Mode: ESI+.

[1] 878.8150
{605.5476, 100} "C39H73O4+"
{579.5312, 89}
{577.5164, 86} "C37H69O4+"
{878.8146, 63} "C55H108NO6+ precursor"
{551.5024, 23} "C35H67O4+"
{578.5262, 13}
{861.7914, 8} "C55H105O6+ loss of NH3"
{876.0148, 6}
{607.5468, 6}
{265.2525, 6} "C18H33O+"
{607.1610, 5}
{604.5401, 5}
{239.2368, 4}
{549.4889, 4}
{606.5728, 3}
{267.2679, 3}
{579.0917, 3}
{603.6224, 2}
Identity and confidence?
[M+NH4]+ of TG 52:1, C55H104O6 (rule-based lipid annotation). Sum composition; the individual chains are not resolved. Eluted at 10.8 min.

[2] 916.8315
{916.8330, 100} "C58H110NO6+ precursor"
{617.5496, 46} "C40H73O4+"
{898.8958, 33}
{619.5649, 22} "C40H75O4+"
{603.5340, 21} "C39H71O4+"
{601.5181, 16} "C39H69O4+"
{629.5493, 10} "C41H73O4+"
{589.5168, 9} "C38H69O4+"
{643.5657, 9} "C42H75O4+"
{591.5338, 8} "C38H71O4+"
{899.8082, 7} "C58H107O6+ loss of NH3"
{631.5658, 7} "C41H75O4+"
{615.5351, 6} "C40H71O4+"
{614.6215, 6} "C42H80NO+"
{575.5012, 4} "C37H67O4+"
{264.2679, 4} "C18H34N+"
{587.4989, 3}
{577.5178, 2} "C37H69O4+"
What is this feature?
triacylglycerol; TG 55:3; C58H106O6; [M+NH4]+. Eluted at 10.8 min.

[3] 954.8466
{954.8461, 100} "C61H112NO6+ precursor"
{937.8212, 25} "C61H109O6+ loss of NH3"
{655.5652, 21} "C43H75O4+"
{605.5502, 19} "C39H73O4+"
{653.5506, 18} "C43H73O4+"
{633.5800, 13} "C41H77O4+"
{631.5652, 10} "C41H75O4+"
{627.5347, 9} "C41H71O4+"
{681.5810, 9} "C45H77O4+"
{625.5193, 5} "C41H69O4+"
{603.5328, 5} "C39H71O4+"
{657.5778, 4}
{607.5636, 4} "C39H75O4+"
{629.5485, 3} "C41H73O4+"
{315.2695, 3} "C22H35O+"
{919.8083, 3} "C61H107O5+ loss of H2O + NH3"
{577.5159, 3}
{341.3066, 2} "C21H41O3+"
What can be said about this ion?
Lipid: TG 58:5 (C61H108O6, [M+NH4]+). Only the total of carbons and double bonds is known. Eluted at 10.8 min.

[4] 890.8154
{890.8168, 100} "C56H108NO6+ precursor"
{591.5357, 63} "C38H71O4+"
{603.5352, 31} "C39H71O4+"
{617.5506, 29} "C40H73O4+"
{577.5190, 24} "C37H69O4+"
{589.5189, 7} "C38H69O4+"
{593.5500, 6} "C38H73O4+"
{605.5477, 5} "C39H73O4+"
{575.5046, 5} "C37H67O4+"
{873.7830, 3}
{563.5023, 3} "C36H67O4+"
{619.5605, 1}
{631.5665, 1}
{265.2510, 1}
{887.9641, 1}
{579.5284, 1}
{592.5409, 1}
Which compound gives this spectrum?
[M+NH4]+ of TG 53:2, C56H104O6 (rule-based lipid annotation). Sum composition; the individual chains are not resolved. Eluted at 10.8 min.

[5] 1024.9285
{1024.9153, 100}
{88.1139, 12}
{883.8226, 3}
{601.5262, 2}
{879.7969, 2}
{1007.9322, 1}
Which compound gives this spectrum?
Unassigned. Eluted at 10.8 min.

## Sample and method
Run type: pooled QC
Method: QTOF positive mode
Dataset: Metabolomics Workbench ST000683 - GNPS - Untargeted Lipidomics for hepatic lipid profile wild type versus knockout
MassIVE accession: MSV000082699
